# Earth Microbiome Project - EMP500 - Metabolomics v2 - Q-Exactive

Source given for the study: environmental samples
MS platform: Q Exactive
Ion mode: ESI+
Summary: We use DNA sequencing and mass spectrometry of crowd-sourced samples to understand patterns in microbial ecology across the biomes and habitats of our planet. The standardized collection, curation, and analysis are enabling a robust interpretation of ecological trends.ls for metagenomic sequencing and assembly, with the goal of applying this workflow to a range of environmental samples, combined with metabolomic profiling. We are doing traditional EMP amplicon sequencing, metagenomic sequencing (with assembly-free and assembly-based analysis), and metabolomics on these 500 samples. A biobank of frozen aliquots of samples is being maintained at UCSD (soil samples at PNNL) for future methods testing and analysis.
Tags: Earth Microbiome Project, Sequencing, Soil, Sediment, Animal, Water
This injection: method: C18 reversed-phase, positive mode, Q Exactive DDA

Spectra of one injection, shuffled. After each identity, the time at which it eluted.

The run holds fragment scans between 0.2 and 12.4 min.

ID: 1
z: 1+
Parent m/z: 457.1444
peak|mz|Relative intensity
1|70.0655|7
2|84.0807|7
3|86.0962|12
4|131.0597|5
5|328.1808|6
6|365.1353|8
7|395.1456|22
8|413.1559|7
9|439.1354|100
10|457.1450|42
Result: Ion C19H25N2O11+; neutral C19H24N2O11, RDBE 9; structure open. Observed at 1.33 min.

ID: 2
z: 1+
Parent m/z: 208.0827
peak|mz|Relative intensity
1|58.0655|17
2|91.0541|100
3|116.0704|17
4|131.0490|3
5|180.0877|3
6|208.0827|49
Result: Ion C8H10N5O2+; neutral C8H9N5O2, RDBE 7; structure open. Observed at 0.67 min.

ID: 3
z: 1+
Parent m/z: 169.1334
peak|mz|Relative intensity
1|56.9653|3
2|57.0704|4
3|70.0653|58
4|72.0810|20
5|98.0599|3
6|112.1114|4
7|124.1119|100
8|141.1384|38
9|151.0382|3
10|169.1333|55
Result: Ion formula C9H17N2O+; adduct and structure open. Observed at 1.38 min.

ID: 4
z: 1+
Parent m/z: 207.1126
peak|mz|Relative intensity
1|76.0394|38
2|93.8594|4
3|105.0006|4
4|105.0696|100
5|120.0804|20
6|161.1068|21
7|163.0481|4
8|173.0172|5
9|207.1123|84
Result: Likely formula C11H14N2O2 ([M+H]+, ion C11H15N2O2+). Observed at 1.38 min.
Chance of each structure for C11H14N2O2 [M+H]+: 0.07 O=C(O)CN=CNCCc1ccccc1 (in silico) | 0.03 2-(2-phenylethylhydrazinylidene)propanoic acid, CC(=NNCCc1ccccc1)C(=O)O | 0.90 none of these

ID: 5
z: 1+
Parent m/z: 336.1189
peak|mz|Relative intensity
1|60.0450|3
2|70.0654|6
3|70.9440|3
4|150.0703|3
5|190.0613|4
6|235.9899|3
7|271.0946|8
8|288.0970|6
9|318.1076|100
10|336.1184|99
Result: Peaks explained: 318.1076 C15H16N3O5+, 288.0970 C14H14N3O4+, 190.0613 C9H8N3O2+, 70.0654 C4H8N+. Best formula C15H17N3O6 as [M+H]+; not identified further. Observed at 0.88 min.

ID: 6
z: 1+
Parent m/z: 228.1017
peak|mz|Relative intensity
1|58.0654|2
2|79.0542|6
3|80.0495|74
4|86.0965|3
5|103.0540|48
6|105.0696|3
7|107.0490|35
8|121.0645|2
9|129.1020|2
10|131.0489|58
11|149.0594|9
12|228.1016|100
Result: Ion formula C14H14NO2+; adduct and structure open. Observed at 1.45 min.

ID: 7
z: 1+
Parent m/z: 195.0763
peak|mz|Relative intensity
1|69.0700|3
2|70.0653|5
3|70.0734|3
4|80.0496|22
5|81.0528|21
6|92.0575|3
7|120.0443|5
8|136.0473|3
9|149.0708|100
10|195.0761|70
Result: Likely formula C9H10N2O3 ([M+H]+, ion C9H11N2O3+). Observed at 0.71 min.
Chance of each structure for C9H10N2O3 [M+H]+: 0.12 2-(pyridine-3-carbonylamino)propanoic acid, CC(NC(=O)c1cccnc1)C(=O)O | 0.05 2-[(6-methylpyridine-3-carbonyl)amino]acetic acid, Cc1ccc(C(=O)NCC(=O)O)cn1 (in silico) | 0.83 none of these

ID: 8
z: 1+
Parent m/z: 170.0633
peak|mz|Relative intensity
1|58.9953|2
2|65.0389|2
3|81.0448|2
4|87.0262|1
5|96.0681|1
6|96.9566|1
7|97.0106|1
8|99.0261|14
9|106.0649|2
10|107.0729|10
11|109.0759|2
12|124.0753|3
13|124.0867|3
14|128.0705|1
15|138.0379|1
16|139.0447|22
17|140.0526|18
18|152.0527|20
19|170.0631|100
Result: Ion formula C8H12NOS+; adduct and structure open. Observed at 0.74 min.

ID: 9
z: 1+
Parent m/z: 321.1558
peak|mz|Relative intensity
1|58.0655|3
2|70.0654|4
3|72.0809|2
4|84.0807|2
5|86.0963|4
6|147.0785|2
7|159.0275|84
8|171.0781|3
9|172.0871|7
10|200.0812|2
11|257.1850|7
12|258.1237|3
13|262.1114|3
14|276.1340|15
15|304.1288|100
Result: Fragment formulas: 304.1288 C15H18N3O4+, 276.1340 C14H18N3O3+, 172.0871 C10H10N3+. Level 4: C15H20N4O4 | [M+H]+. Observed at 1.09 min.

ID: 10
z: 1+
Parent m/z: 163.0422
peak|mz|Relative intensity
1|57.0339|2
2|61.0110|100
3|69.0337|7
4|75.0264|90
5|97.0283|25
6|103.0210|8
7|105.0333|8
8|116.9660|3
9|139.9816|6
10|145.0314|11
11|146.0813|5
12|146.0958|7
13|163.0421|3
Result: Ion formula C6H11O3S+; adduct and structure open. Observed at 1.11 min.

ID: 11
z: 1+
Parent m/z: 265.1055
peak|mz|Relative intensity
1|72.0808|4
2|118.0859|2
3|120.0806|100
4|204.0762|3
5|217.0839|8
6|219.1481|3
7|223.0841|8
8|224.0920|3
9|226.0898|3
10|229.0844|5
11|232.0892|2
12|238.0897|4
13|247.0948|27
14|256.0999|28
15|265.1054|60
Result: Ion formula C13H14N4NaO+; adduct and structure open. Another ion of the same compound would help confirm this. Observed at 1.47 min.

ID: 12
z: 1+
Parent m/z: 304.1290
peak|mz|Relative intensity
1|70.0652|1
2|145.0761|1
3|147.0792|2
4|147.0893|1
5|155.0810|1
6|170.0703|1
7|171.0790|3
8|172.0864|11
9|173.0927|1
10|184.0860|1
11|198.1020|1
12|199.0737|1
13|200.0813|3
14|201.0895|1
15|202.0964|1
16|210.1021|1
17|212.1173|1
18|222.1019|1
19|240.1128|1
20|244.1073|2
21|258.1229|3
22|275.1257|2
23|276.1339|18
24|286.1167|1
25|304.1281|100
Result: Ion formula C15H18N3O4+; adduct and structure open. Observed at 1.41 min.

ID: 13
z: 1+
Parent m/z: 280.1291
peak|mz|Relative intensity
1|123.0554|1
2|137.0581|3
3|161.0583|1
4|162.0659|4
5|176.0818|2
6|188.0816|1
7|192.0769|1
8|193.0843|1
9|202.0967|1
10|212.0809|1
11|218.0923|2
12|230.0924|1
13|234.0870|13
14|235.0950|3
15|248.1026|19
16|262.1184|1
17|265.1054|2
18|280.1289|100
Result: Ion formula C13H18N3O4+; adduct and structure open. Observed at 0.91 min.

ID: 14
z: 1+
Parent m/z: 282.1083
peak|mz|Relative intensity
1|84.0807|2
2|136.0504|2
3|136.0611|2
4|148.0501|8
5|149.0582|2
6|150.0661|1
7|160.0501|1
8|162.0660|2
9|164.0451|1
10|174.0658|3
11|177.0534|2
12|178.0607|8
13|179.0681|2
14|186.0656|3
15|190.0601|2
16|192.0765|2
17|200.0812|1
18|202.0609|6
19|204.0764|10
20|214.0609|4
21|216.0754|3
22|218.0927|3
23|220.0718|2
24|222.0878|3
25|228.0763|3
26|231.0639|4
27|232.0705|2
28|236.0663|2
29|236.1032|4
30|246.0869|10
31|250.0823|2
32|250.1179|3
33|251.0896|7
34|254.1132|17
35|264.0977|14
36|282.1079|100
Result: Likely formula C12H15N3O5 ([M+H]+, ion C12H16N3O5+). Observed at 0.81 min.
Chance of each structure for C12H15N3O5 [M+H]+: 0.17 COC1C(c2coc3c(N)ncnc23)OC(CO)C1O | 0.09 CC1(O)C(c2coc3c(N)ncnc23)OC(CO)C1O | 0.03 COC1C(c2nc(N)c3occc3n2)OC(CO)C1O | 0.71 none of these

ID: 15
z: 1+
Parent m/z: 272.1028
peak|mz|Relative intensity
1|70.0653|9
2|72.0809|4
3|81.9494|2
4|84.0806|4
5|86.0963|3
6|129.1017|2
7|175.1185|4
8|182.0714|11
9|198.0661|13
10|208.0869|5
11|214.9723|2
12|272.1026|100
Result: Best ion formula, uncertain: C14H14N3O3+. Another ion of the same compound would help confirm this. Observed at 1.27 min.
